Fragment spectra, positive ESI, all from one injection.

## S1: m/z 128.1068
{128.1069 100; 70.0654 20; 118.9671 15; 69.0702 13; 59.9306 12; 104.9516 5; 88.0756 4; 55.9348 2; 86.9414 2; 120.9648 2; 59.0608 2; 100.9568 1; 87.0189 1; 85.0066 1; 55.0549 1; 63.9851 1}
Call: Ion formula C7H14NO+; adduct and structure open. It comes off at 9.0 min.
Possible structures for C7H13NO [M+H]+ (probability): 1-acetylpiperidine, CC(=O)N1CCCCC1 13%; something else 87%
Fragment ions: 55.0549: C4H7+ (loss of C3H7NO); 69.0702: C5H9+ (loss of C2H5NO); 70.0654: C4H8N+ (loss of C3H6O); 88.0756: C4H10NO+ (loss of C3H4); 128.1069: C7H14NO+ (precursor)

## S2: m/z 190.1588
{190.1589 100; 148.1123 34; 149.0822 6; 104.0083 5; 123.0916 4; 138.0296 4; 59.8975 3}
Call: Ion formula C13H20N+; adduct and structure open. It comes off at 11.7 min.
Fragment ions: 148.1123: C10H14N+ (loss of C3H6); 190.1589: C13H20N+ (precursor)

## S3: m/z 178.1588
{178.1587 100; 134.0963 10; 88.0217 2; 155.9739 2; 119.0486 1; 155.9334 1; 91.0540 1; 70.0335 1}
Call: Ion formula C12H20N+; adduct and structure open. It comes off at 9.3 min.
Fragment ions: 91.0540: C7H7+ (loss of C5H13N); 134.0963: C9H12N+ (loss of C3H8); 178.1587: C12H20N+ (precursor)

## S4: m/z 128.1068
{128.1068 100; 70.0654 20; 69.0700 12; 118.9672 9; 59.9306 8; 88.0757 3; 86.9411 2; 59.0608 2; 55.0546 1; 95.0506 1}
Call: Ion formula C7H14NO+; adduct and structure open. It comes off at 9.3 min.
Possible structures for C7H13NO [M+H]+ (probability): 1-acetylpiperidine, CC(=O)N1CCCCC1 13%; something else 87%
Fragment ions: 55.0546: C4H7+ (loss of C3H7NO); 69.0700: C5H9+ (loss of C2H5NO); 70.0654: C4H8N+ (loss of C3H6O); 88.0757: C4H10NO+ (loss of C3H4); 128.1068: C7H14NO+ (precursor)

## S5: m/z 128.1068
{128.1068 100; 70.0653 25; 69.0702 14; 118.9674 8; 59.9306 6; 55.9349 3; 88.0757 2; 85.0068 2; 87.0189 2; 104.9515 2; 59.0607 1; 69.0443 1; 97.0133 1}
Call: Ion formula C7H14NO+; adduct and structure open. It comes off at 8.8 min.
Possible structures for C7H13NO [M+H]+ (probability): 1-acetylpiperidine, CC(=O)N1CCCCC1 13%; something else 87%
Fragment ions: 69.0702: C5H9+ (loss of C2H5NO); 70.0653: C4H8N+ (loss of C3H6O); 88.0757: C4H10NO+ (loss of C3H4); 128.1068: C7H14NO+ (precursor)

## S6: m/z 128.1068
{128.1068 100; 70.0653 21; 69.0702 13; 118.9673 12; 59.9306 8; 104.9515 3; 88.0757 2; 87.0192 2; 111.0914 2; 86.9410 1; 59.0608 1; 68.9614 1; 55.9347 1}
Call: Ion formula C7H14NO+; adduct and structure open. It comes off at 9.2 min.
Possible structures for C7H13NO [M+H]+ (probability): 1-acetylpiperidine, CC(=O)N1CCCCC1 13%; something else 87%
Fragment ions: 69.0702: C5H9+ (loss of C2H5NO); 70.0653: C4H8N+ (loss of C3H6O); 88.0757: C4H10NO+ (loss of C3H4); 128.1068: C7H14NO+ (precursor)

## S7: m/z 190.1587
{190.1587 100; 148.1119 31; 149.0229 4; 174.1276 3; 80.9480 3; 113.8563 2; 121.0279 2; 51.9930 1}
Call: Ion formula C13H20N+; adduct and structure open. It comes off at 9.1 min.
Possible structures for C13H19N [M+H]+ (probability): 3,3-dimethyl-6-propan-2-yl-1,2-dihydroindole, CC(C)c1ccc2c(c1)NCC2(C)C 4%; 2-methyl-8-propan-2-yl-1,2,3,4-tetrahydroquinoline, CC1CCc2cccc(C(C)C)c2N1 4%; 3,3-dimethyl-7-propan-2-yl-1,2-dihydroindole, CC(C)c1cccc2c1NCC2(C)C 4%; something else 88%
Fragment ions: 148.1119: C10H14N+ (loss of C3H6); 174.1276: C12H16N+ (loss of CH4); 190.1587: C13H20N+ (precursor)

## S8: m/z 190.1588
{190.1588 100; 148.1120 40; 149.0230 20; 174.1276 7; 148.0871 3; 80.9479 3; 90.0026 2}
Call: Ion formula C13H20N+; adduct and structure open. It comes off at 8.8 min.
Possible structures for C13H19N [M+H]+ (probability): 3,3-dimethyl-6-propan-2-yl-1,2-dihydroindole, CC(C)c1ccc2c(c1)NCC2(C)C 4%; 2-methyl-8-propan-2-yl-1,2,3,4-tetrahydroquinoline, CC1CCc2cccc(C(C)C)c2N1 4%; 3,3-dimethyl-7-propan-2-yl-1,2-dihydroindole, CC(C)c1cccc2c1NCC2(C)C 4%; something else 88%
Fragment ions: 148.1120: C10H14N+ (loss of C3H6); 174.1276: C12H16N+ (loss of CH4); 190.1588: C13H20N+ (precursor)

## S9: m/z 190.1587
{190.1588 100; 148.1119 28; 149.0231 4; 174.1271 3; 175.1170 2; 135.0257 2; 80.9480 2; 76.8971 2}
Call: Ion formula C13H20N+; adduct and structure open. It comes off at 9.3 min.
Possible structures for C13H19N [M+H]+ (probability): 3,3-dimethyl-6-propan-2-yl-1,2-dihydroindole, CC(C)c1ccc2c(c1)NCC2(C)C 4%; 2-methyl-8-propan-2-yl-1,2,3,4-tetrahydroquinoline, CC1CCc2cccc(C(C)C)c2N1 4%; 3,3-dimethyl-7-propan-2-yl-1,2-dihydroindole, CC(C)c1cccc2c1NCC2(C)C 4%; something else 88%
Fragment ions: 148.1119: C10H14N+ (loss of C3H6); 174.1271: C12H16N+ (loss of CH4); 190.1588: C13H20N+ (precursor)

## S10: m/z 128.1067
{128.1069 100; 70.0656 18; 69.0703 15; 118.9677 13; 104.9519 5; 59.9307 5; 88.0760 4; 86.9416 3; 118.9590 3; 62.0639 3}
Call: Ion formula C7H14NO+; adduct and structure open. It comes off at 9.5 min.
Possible structures for C7H13NO [M+H]+ (probability): 1-acetylpiperidine, CC(=O)N1CCCCC1 13%; something else 87%
Fragment ions: 69.0703: C5H9+ (loss of C2H5NO); 70.0656: C4H8N+ (loss of C3H6O); 88.0760: C4H10NO+ (loss of C3H4); 128.1069: C7H14NO+ (precursor)

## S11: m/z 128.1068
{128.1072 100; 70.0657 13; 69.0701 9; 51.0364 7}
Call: Ion C7H14NO+, likely [M+H]+ of C7H13NO; structure open. It comes off at 10.7 min.
Possible structures for C7H13NO [M+H]+ (probability): 4-amino-5-methylhex-5-en-2-one, C=C(C)C(N)CC(C)=O 10%; 1-(3,4,5,6-tetrahydro-2H-pyridin-4-ylium-1-yl)ethenolate, C=C(O)N1CCCCC1 4%; something else 86%
Fragment ions: 69.0701: C5H9+ (loss of C2H5NO); 70.0657: C4H8N+ (loss of C3H6O); 128.1072: C7H14NO+ (precursor)

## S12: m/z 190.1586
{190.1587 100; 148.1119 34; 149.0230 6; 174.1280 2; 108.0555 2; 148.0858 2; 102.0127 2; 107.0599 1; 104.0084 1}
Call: Ion formula C13H20N+; adduct and structure open. It comes off at 9.0 min.
Possible structures for C13H19N [M+H]+ (probability): 3,3-dimethyl-6-propan-2-yl-1,2-dihydroindole, CC(C)c1ccc2c(c1)NCC2(C)C 4%; 2-methyl-8-propan-2-yl-1,2,3,4-tetrahydroquinoline, CC1CCc2cccc(C(C)C)c2N1 4%; 3,3-dimethyl-7-propan-2-yl-1,2-dihydroindole, CC(C)c1cccc2c1NCC2(C)C 4%; something else 88%
Fragment ions: 148.1119: C10H14N+ (loss of C3H6); 174.1280: C12H16N+ (loss of CH4); 190.1587: C13H20N+ (precursor)

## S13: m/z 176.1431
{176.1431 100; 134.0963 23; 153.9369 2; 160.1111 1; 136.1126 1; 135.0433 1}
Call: Ion formula C12H18N+; adduct and structure open. It comes off at 9.1 min.
Fragment ions: 134.0963: C9H12N+ (loss of C3H6); 136.1126: C9H14N+ (loss of C3H4); 160.1111: C11H14N+ (loss of CH4); 176.1431: C12H18N+ (precursor)

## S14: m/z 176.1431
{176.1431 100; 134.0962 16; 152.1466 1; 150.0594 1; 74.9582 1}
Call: Ion formula C12H18N+; adduct and structure open. It comes off at 9.4 min.
Fragment ions: 134.0962: C9H12N+ (loss of C3H6); 176.1431: C12H18N+ (precursor)

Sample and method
Species: Rattus
MS platform: Q Exactive
Preparation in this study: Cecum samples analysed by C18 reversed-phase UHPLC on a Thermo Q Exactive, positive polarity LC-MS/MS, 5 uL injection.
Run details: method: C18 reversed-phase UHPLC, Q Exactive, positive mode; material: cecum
Project: SEED - Rat Cecum
Accession: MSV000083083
